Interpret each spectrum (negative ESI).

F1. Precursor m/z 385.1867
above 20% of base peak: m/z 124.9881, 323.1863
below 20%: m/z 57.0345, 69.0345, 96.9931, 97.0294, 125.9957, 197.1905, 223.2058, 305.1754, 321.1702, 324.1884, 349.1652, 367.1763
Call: Ion C19H29O8-, likely [M-H]- of C19H30O8; structure open. Estimated probability 0.97. Energy setting: 27.5.
Peaks:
- 57.0345: C3H5O-
- 69.0345: C4H5O-
- 96.9931: C4HO3-
- 97.0294: C5H5O2-
- 197.1905: C13H25O-
- 305.1754: C18H25O4-
- 321.1702: C18H25O5-
- 323.1863: C18H27O5-
- 349.1652: C19H25O6-
- 367.1763: C19H27O7-

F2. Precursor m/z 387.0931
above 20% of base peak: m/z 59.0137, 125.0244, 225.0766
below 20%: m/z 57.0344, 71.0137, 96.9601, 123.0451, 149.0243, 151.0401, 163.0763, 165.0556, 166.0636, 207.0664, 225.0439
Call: Ion C16H19O11-, likely [M-H]- of C16H20O11; structure open. Estimated probability 0.94. Energy setting: 27.5.
Peaks:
- 57.0344: C3H5O-
- 59.0137: C2H3O2-
- 71.0137: C3H3O2-
- 123.0451: C7H7O2-
- 125.0244: C6H5O3-
- 149.0243: C8H5O3-
- 151.0401: C8H7O3-
- 163.0763: C10H11O2-
- 165.0556: C9H9O3-
- 207.0664: C11H11O4-
- 225.0766: C11H13O5-

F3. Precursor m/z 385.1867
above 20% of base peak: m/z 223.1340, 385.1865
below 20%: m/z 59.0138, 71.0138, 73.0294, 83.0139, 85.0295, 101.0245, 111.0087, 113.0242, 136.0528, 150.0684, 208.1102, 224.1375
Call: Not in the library, but it fragments like 2-[4-(3-hydroxybutyl)phenoxy]-6-(hydroxymethyl)oxane-3,4,5-triol (CC(O)CCc1ccc(OC2OC(CO)C(O)C(O)C2O)cc1) offset by +58.0419 = +C3H6O. (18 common, 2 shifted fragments) Ion C19H29O8-, neutral C19H30O8. Energy setting: 27.5.
Peaks:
- 59.0138: C2H3O2-
- 71.0138: C3H3O2-
- 73.0294: C3H5O2-
- 83.0139: C4H3O2-
- 85.0295: C4H5O2-
- 101.0245: C4H5O3-
- 111.0087: C5H3O3-
- 113.0242: C5H5O3-
- 223.1340: C13H19O3-
- 385.1865: precursor

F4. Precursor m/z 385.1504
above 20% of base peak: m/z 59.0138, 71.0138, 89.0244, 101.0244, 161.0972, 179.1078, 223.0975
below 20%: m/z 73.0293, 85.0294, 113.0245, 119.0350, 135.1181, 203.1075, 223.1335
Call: Ion C18H25O9-, likely [M-H]- of C18H26O9; structure open. Estimated probability 0.95. Energy setting: 27.5.
Peaks:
- 59.0138: C2H3O2-
- 71.0138: C3H3O2-
- 73.0293: C3H5O2-
- 85.0294: C4H5O2-
- 89.0244: C3H5O3-
- 101.0244: C4H5O3-
- 113.0245: C5H5O3-
- 119.0350: C4H7O4-
- 135.1181: C10H15-
- 161.0972: C11H13O-
- 179.1078: C11H15O2-
- 203.1075: C13H15O2-
- 223.0975: C12H15O4-
- 223.1335: C13H19O3-

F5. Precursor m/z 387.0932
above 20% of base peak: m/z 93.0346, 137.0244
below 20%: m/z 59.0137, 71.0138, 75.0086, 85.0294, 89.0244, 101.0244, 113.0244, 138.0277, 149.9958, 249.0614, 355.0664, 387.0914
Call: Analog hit: 6-(3-benzoyloxy-2-hydroxypropoxy)-3,4,5-trihydroxyoxane-2-carboxylic acid | O=C(OCC(O)COC1OC(C(=O)O)C(O)C(O)C1O)c1ccccc1 | [M-H]- | delta +15.9949 | +O. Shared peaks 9, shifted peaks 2. So [M-H]- of C16H20O11. The formula is firmer than the structure. Energy setting: 27.5.
Peaks:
- 59.0137: C2H3O2-
- 71.0138: C3H3O2-
- 75.0086: C2H3O3-
- 85.0294: C4H5O2-
- 89.0244: C3H5O3-
- 93.0346: C6H5O-
- 101.0244: C4H5O3-
- 113.0244: C5H5O3-
- 137.0244: C7H5O3-
- 249.0614: C9H13O8-
- 387.0914: precursor

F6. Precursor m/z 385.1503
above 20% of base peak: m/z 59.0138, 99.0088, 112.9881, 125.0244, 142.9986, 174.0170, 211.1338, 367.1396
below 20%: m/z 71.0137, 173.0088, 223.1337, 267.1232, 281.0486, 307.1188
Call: Ion C18H25O9-, likely [M-H]- of C18H26O9; structure open. Estimated probability 0.96. Energy setting: 27.5.
Peaks:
- 59.0138: C2H3O2-
- 71.0137: C3H3O2-
- 99.0088: C4H3O3-
- 112.9881: C4HO4-
- 125.0244: C6H5O3-
- 142.9986: C5H3O5-
- 173.0088: C6H5O6-
- 174.0170: C6H6O6-•
- 211.1338: C12H19O3-
- 223.1337: C13H19O3-
- 267.1232: C14H19O5-
- 307.1188: C16H19O6-
- 367.1396: C18H23O8-

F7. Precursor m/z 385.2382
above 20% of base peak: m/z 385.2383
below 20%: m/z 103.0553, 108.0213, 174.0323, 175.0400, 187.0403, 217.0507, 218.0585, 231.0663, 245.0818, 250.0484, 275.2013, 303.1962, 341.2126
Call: Ion C24H33O4-, likely [M-H]- of C24H34O4; structure open. Estimated probability 0.97. Energy setting: 27.5.
Peaks:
- 103.0553: C8H7-
- 108.0213: C6H4O2-•
- 175.0400: C10H7O3-
- 187.0403: C11H7O3-
- 217.0507: C12H9O4-
- 218.0585: C12H10O4-•
- 231.0663: C13H11O4-
- 245.0818: C14H13O4-
- 275.2013: C18H27O2-
- 303.1962: C19H27O3-
- 341.2126: C22H29O3-
- 385.2383: precursor

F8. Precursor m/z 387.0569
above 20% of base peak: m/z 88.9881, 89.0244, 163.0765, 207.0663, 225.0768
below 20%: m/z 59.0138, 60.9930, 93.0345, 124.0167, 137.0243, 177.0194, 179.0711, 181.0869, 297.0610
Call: Tentative composition C15H15O12-. Estimated probability 0.81. Energy setting: 27.5.
Peaks:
- 59.0138: C2H3O2-
- 60.9930: CHO3-
- 88.9881: C2HO4-
- 89.0244: C3H5O3-
- 93.0345: C6H5O-
- 124.0167: C6H4O3-•
- 137.0243: C7H5O3-
- 163.0765: C10H11O2-
- 177.0194: C9H5O4-
- 179.0711: C10H11O3-
- 207.0663: C11H11O4-
- 225.0768: C11H13O5-
- 297.0610: C13H13O8-

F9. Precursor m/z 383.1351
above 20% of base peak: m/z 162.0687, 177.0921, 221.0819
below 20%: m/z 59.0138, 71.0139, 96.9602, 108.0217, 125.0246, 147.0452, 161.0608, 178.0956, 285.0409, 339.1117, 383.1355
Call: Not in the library, but it fragments like 3-[4-methoxy-2-[(2S,3R,4S,5S,6R)-3,4,5-trihydroxy-6-(hydroxymethyl)oxan-2-yl]oxyphenyl]prop-2-enoic acid (COc1ccc(C=CC(=O)O)c(OC2OC(CO)C(O)C(O)C2O)c1) offset by +28.0313 = +C2H4. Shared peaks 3, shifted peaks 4. Likely C18H24O9, observed as [M-H]-. The formula is firmer than the structure. Energy setting: 27.5.
Peaks:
- 59.0138: C2H3O2-
- 71.0139: C3H3O2-
- 161.0608: C10H9O2-
- 162.0687: C10H10O2-•
- 177.0921: C11H13O2-
- 221.0819: C12H13O4-
- 383.1355: precursor

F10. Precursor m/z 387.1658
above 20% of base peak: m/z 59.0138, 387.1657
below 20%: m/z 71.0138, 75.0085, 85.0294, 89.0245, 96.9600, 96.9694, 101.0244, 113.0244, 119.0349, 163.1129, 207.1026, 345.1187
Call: Ion C18H27O9-, likely [M-H]- of C18H28O9; structure open. Estimated probability 0.99. Energy setting: 27.5.
Peaks:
- 59.0138: C2H3O2-
- 71.0138: C3H3O2-
- 75.0085: C2H3O3-
- 85.0294: C4H5O2-
- 89.0245: C3H5O3-
- 101.0244: C4H5O3-
- 113.0244: C5H5O3-
- 119.0349: C4H7O4-
- 163.1129: C11H15O-
- 207.1026: C12H15O3-
- 387.1657: precursor
Structure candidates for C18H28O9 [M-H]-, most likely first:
- 12:4+3O fatty acyl hexoside, O=C(O)CC1CCC(=O)C1CC=CCCOC1OC(CO)C(O)C(O)C1O (0.30)
- CC=CC(CC1C(=O)CCC1CC(=O)O)OC1OC(CO)C(O)C(O)C1O (0.07)
- beta-Glucopyranosyl-11-hydroxyjasmonic acid, CC(C=CCC1C(=O)CCC1CC(=O)O)OC1OC(CO)C(O)C(O)C1O (0.05)
- O=C(O)CC1CCC(=O)C1CC=CCCOC1C(CO)OC(O)C(O)C1O (0.04)
- CCC=CCC1C(=O)CC(OC2OC(CO)C(O)C(O)C2O)C1CC(=O)O (0.04)
- something else (0.50)

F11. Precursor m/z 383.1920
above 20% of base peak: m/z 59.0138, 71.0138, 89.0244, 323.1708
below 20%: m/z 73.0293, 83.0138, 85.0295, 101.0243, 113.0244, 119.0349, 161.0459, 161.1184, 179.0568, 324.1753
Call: Composition C16H31O10-; not identified further. Likely class: Fatty Acyls. Estimated probability 1.00. Energy setting: 27.5.
Peaks:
- 59.0138: C2H3O2-
- 71.0138: C3H3O2-
- 73.0293: C3H5O2-
- 85.0295: C4H5O2-
- 89.0244: C3H5O3-
- 101.0243: C4H5O3-
- 113.0244: C5H5O3-
- 119.0349: C4H7O4-
- 161.0459: C6H9O5-
- 161.1184: C8H17O3-
- 179.0568: C6H11O6-
- 323.1708: C14H27O8-

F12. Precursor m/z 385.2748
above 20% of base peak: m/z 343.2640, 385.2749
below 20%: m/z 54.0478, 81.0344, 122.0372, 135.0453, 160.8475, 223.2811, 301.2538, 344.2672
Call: Ion C25H37O3-, likely [M-H]- of C25H38O3; structure open. Estimated probability 0.99. Energy setting: 27.5.
Peaks:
- 81.0344: C5H5O-
- 135.0453: C8H7O2-
- 343.2640: C23H35O2-
- 385.2749: precursor
Structure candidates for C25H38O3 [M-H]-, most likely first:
- CCCCCC=CCC=CCCCCCCCc1cc(O)cc(OC(C)=O)c1 (in silico) (0.18)
- CC(=O)CCCC=CCC=CCCCCCCCCCc1cc(O)cc(O)c1 (in silico) (0.05)
- something else (0.77)

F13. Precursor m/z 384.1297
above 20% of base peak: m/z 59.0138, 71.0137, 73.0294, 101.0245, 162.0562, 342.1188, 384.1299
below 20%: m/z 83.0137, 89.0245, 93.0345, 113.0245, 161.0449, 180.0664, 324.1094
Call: Composition C17H22NO9-; not identified further. Estimated probability 0.98. Energy setting: 27.5.
Peaks:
- 59.0138: C2H3O2-
- 71.0137: C3H3O2-
- 73.0294: C3H5O2-
- 83.0137: C4H3O2-
- 89.0245: C3H5O3-
- 93.0345: C6H5O-
- 101.0245: C4H5O3-
- 113.0245: C5H5O3-
- 161.0449: C6H9O5-
- 162.0562: C9H8NO2-
- 180.0664: C9H10NO3-
- 324.1094: C15H18NO7-
- 342.1188: C15H20NO8-
- 384.1299: precursor

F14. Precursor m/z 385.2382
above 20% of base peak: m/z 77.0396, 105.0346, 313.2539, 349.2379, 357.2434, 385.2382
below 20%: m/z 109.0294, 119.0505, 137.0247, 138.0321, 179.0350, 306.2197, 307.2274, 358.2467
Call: Ion C24H33O4-, likely [M-H]- of C24H34O4; structure open. Estimated probability 0.84. Energy setting: 27.5.
Peaks:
- 77.0396: C6H5-
- 105.0346: C7H5O-
- 109.0294: C6H5O2-
- 119.0505: C8H7O-
- 137.0247: C7H5O3-
- 138.0321: C7H6O3-•
- 179.0350: C9H7O4-
- 306.2197: C19H30O3-•
- 313.2539: C22H33O-
- 357.2434: C23H33O3-
- 385.2382: precursor

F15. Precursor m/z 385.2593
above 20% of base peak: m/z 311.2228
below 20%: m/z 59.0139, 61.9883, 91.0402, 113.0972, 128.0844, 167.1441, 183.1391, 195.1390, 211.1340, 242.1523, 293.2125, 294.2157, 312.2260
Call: Composition C21H37O6-; not identified further. Estimated probability 1.00. Energy setting: 27.5.
Peaks:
- 195.1390: C12H19O2-
- 293.2125: C18H29O3-
- 311.2228: C18H31O4-

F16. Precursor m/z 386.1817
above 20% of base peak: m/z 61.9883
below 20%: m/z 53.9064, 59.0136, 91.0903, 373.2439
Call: Composition C18H28NO8-; not identified further. Estimated probability 0.97. Energy setting: 27.5.

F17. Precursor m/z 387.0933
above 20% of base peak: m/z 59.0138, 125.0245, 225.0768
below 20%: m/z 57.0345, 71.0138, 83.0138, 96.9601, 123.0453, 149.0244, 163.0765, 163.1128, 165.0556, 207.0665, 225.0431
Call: Ion C16H19O11-, likely [M-H]- of C16H20O11; structure open. Estimated probability 0.96. Energy setting: 27.5.
Peaks:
- 57.0345: C3H5O-
- 59.0138: C2H3O2-
- 125.0245: C6H5O3-
- 149.0244: C8H5O3-
- 163.0765: C10H11O2-
- 165.0556: C9H9O3-
- 207.0665: C11H11O4-
- 225.0768: C11H13O5-

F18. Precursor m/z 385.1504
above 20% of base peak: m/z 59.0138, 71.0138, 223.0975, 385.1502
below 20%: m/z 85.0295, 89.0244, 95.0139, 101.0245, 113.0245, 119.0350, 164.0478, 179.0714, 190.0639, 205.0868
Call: Level 3: related to the [M-H]- ion of Hydroxytyrosol 1-O-glucoside, OCC1OC(OCCc2ccc(O)c(O)c2)C(O)C(O)C1O, with +C4H6O (+70.0419 Da). (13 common, 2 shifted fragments) Formula C18H26O9, [M-H]-. The link is tentative. Energy setting: 27.5.
Peaks:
- 59.0138: C2H3O2-
- 71.0138: C3H3O2-
- 85.0295: C4H5O2-
- 89.0244: C3H5O3-
- 95.0139: C5H3O2-
- 101.0245: C4H5O3-
- 113.0245: C5H5O3-
- 119.0350: C4H7O4-
- 205.0868: C12H13O3-
- 223.0975: C12H15O4-
- 385.1502: precursor

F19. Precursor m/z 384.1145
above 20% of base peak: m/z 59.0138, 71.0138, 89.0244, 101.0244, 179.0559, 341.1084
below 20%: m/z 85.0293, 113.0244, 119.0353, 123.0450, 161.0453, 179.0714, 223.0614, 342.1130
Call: Tentative composition C13H22NO12-. Estimated probability 0.81. Energy setting: 27.5.
Peaks:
- 59.0138: C2H3O2-
- 71.0138: C3H3O2-
- 85.0293: C4H5O2-
- 89.0244: C3H5O3-
- 101.0244: C4H5O3-
- 113.0244: C5H5O3-
- 119.0353: C4H7O4-
- 123.0450: C7H7O2-
- 161.0453: C6H9O5-
- 179.0559: C6H11O6-
- 179.0714: C10H11O3-
- 223.0614: C11H11O5-
- 341.1084: C12H21O11-

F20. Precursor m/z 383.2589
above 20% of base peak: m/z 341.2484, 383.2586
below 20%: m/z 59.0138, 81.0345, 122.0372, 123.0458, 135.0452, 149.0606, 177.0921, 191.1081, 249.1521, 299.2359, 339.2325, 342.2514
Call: Ion C25H35O3-, likely [M-H]- of C25H36O3; structure open. Estimated probability 0.98. Energy setting: 27.5.
Peaks:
- 122.0372: C7H6O2-•
- 135.0452: C8H7O2-
- 149.0606: C9H9O2-
- 341.2484: C23H33O2-
- 383.2586: precursor
Structure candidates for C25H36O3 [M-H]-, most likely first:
- CCC=CCC=CCC=CCCCCCCCc1cc(O)cc(OC(C)=O)c1 (in silico) (0.19)
- CC=CC=CCC=CCCCCCCCCCc1cc(OC(C)=O)ccc1O (0.04)
- something else (0.77)

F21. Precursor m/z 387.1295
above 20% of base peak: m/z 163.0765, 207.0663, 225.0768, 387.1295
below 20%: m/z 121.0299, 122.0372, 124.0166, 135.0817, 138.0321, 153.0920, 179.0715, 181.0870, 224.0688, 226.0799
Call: Ion C17H23O10-, likely [M-H]- of C17H24O10; structure open. Estimated probability 1.00. Energy setting: 27.5.
Peaks:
- 124.0166: C6H4O3-•
- 135.0817: C9H11O-
- 163.0765: C10H11O2-
- 179.0715: C10H11O3-
- 181.0870: C10H13O3-
- 207.0663: C11H11O4-
- 225.0768: C11H13O5-
- 387.1295: precursor

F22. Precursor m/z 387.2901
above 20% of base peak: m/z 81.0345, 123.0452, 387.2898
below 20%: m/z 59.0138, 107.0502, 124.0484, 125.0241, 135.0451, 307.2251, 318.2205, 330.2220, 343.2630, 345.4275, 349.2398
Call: Ion C25H39O3-, likely [M-H]- of C25H40O3; structure open. Estimated probability 0.99. Energy setting: 27.5.
Peaks:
- 81.0345: C5H5O-
- 123.0452: C7H7O2-
- 387.2898: precursor
Structure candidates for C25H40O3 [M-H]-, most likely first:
- 1-(3,5-dihydroxyphenyl)nonadec-10-en-2-one, CCCCCCCCC=CCCCCCCCC(=O)Cc1cc(O)cc(O)c1 (0.47)
- something else (0.53)

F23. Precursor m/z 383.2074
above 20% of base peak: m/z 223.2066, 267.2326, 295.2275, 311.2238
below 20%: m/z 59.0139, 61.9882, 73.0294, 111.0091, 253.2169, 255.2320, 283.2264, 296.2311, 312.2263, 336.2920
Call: Composition C20H31O7-; not identified further. Estimated probability 0.92. Energy setting: 27.5.
Peaks:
- 59.0139: C2H3O2-
- 73.0294: C3H5O2-
- 111.0091: C5H3O3-
- 223.2066: C15H27O-
- 253.2169: C16H29O2-
- 267.2326: C17H31O2-
- 295.2275: C18H31O3-
- 311.2238: C18H31O4-

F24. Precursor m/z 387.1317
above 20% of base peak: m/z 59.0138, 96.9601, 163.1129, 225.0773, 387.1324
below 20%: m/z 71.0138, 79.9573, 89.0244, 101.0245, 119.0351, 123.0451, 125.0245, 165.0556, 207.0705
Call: Ion C14H27O10S-, likely [M-H]- of C14H28O10S; structure open. Estimated probability 0.91. Energy setting: 27.5.
Peaks:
- 59.0138: C2H3O2-
- 71.0138: C3H3O2-
- 89.0244: C3H5O3-
- 96.9601: HO4S-
- 101.0245: C4H5O3-
- 119.0351: C4H7O4-
- 123.0451: C7H7O2-
- 125.0245: C6H5O3-
- 163.1129: C11H15O-
- 165.0556: C9H9O3-
- 207.0705: C8H15O4S-
- 225.0773: C11H13O5-
- 387.1324: precursor

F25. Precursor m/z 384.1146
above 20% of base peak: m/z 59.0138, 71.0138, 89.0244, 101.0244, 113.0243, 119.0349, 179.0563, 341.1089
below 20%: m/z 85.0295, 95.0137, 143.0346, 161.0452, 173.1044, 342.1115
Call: Tentative composition C13H22NO12-. Likely class: Organooxygen compounds. Estimated probability 0.81. Energy setting: 27.5.
Peaks:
- 59.0138: C2H3O2-
- 71.0138: C3H3O2-
- 85.0295: C4H5O2-
- 89.0244: C3H5O3-
- 101.0244: C4H5O3-
- 113.0243: C5H5O3-
- 119.0349: C4H7O4-
- 161.0452: C6H9O5-
- 179.0563: C6H11O6-
- 341.1089: C12H21O11-

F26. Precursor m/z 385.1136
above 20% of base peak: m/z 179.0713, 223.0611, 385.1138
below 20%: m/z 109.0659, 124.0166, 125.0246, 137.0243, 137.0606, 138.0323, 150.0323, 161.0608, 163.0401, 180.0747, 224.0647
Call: Ion C17H21O10-, likely [M-H]- of C17H22O10; structure open. Estimated probability 0.99. Energy setting: 27.5.
Peaks:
- 137.0243: C7H5O3-
- 138.0323: C7H6O3-•
- 161.0608: C10H9O2-
- 179.0713: C10H11O3-
- 223.0611: C11H11O5-
- 385.1138: precursor

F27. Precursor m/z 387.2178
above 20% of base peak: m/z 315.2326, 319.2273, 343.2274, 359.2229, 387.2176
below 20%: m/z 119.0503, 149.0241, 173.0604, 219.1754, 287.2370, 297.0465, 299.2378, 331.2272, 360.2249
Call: Ion C23H31O5-, likely [M-H]- of C23H32O5; structure open. Estimated probability 0.95. Energy setting: 27.5.
Peaks:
- 119.0503: C8H7O-
- 149.0241: C8H5O3-
- 173.0604: C11H9O2-
- 219.1754: C15H23O-
- 299.2378: C21H31O-
- 315.2326: C21H31O2-
- 331.2272: C21H31O3-
- 343.2274: C22H31O3-
- 359.2229: C22H31O4-
- 387.2176: precursor

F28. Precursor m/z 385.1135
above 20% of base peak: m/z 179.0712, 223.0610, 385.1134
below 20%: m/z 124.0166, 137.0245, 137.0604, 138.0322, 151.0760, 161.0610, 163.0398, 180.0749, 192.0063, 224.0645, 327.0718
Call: Ion C17H21O10-, likely [M-H]- of C17H22O10; structure open. Estimated probability 0.99. Energy setting: 27.5.
Peaks:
- 137.0245: C7H5O3-
- 138.0322: C7H6O3-•
- 161.0610: C10H9O2-
- 179.0712: C10H11O3-
- 223.0610: C11H11O5-
- 327.0718: C14H15O9-
- 385.1134: precursor

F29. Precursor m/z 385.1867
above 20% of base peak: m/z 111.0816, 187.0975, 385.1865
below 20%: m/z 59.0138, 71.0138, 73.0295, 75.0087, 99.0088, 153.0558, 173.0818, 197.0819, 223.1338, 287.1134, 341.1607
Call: Ion C19H29O8-, likely [M-H]- of C19H30O8; structure open. Estimated probability 0.98. Energy setting: 27.5.
Peaks:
- 59.0138: C2H3O2-
- 71.0138: C3H3O2-
- 73.0295: C3H5O2-
- 75.0087: C2H3O3-
- 99.0088: C4H3O3-
- 111.0816: C7H11O-
- 153.0558: C8H9O3-
- 173.0818: C8H13O4-
- 187.0975: C9H15O4-
- 197.0819: C10H13O4-
- 223.1338: C13H19O3-
- 287.1134: C13H19O7-
- 341.1607: C17H25O7-
- 385.1865: precursor

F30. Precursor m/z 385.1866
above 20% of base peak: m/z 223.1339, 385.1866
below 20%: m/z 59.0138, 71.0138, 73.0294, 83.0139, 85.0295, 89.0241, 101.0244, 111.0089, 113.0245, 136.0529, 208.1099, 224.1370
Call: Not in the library, but it fragments like 2-[4-(3-hydroxybutyl)phenoxy]-6-(hydroxymethyl)oxane-3,4,5-triol (CC(O)CCc1ccc(OC2OC(CO)C(O)C(O)C2O)cc1) offset by +58.0419 = +C3H6O. (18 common, 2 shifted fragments) Likely C19H30O8, observed as [M-H]-. Energy setting: 27.5.
Peaks:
- 59.0138: C2H3O2-
- 71.0138: C3H3O2-
- 73.0294: C3H5O2-
- 83.0139: C4H3O2-
- 85.0295: C4H5O2-
- 89.0241: C3H5O3-
- 101.0244: C4H5O3-
- 111.0089: C5H3O3-
- 113.0245: C5H5O3-
- 223.1339: C13H19O3-
- 385.1866: precursor

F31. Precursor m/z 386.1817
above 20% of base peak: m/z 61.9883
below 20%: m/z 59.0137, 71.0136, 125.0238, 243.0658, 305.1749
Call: Composition C18H28NO8-; not identified further. Estimated probability 0.94. Energy setting: 27.5.

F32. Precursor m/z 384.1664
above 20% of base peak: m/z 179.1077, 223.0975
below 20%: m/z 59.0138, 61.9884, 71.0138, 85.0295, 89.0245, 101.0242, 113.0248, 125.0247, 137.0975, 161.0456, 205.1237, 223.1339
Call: Tentative composition C18H26NO8-. Estimated probability 0.89. Energy setting: 27.5.
Peaks:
- 59.0138: C2H3O2-
- 71.0138: C3H3O2-
- 89.0245: C3H5O3-
- 101.0242: C4H5O3-
- 113.0248: C5H5O3-
- 137.0975: C9H13O-
- 161.0456: C6H9O5-
- 179.1077: C11H15O2-
- 205.1237: C13H17O2-
- 223.0975: C12H15O4-
- 223.1339: C13H19O3-

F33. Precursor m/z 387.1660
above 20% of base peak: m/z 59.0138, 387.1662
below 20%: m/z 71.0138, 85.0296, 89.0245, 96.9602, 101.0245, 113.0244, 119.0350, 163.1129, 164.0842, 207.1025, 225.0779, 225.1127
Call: Ion C18H27O9-, likely [M-H]- of C18H28O9; structure open. Estimated probability 0.98. Energy setting: 27.5.
Peaks:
- 59.0138: C2H3O2-
- 71.0138: C3H3O2-
- 85.0296: C4H5O2-
- 89.0245: C3H5O3-
- 101.0245: C4H5O3-
- 113.0244: C5H5O3-
- 119.0350: C4H7O4-
- 163.1129: C11H15O-
- 225.1127: C12H17O4-
- 387.1662: precursor
Structure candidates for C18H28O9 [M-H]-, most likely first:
- 12:4+3O fatty acyl hexoside, O=C(O)CC1CCC(=O)C1CC=CCCOC1OC(CO)C(O)C(O)C1O (0.30)
- CC=CC(CC1C(=O)CCC1CC(=O)O)OC1OC(CO)C(O)C(O)C1O (0.07)
- beta-Glucopyranosyl-11-hydroxyjasmonic acid, CC(C=CCC1C(=O)CCC1CC(=O)O)OC1OC(CO)C(O)C(O)C1O (0.05)
- O=C(O)CC1CCC(=O)C1CC=CCCOC1C(CO)OC(O)C(O)C1O (0.04)
- CCC=CCC1C(=O)CC(OC2OC(CO)C(O)C(O)C2O)C1CC(=O)O (0.04)
- something else (0.50)

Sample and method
Study organism: Ardisia japonica
Mass spectrometer: Q Exactive
Title: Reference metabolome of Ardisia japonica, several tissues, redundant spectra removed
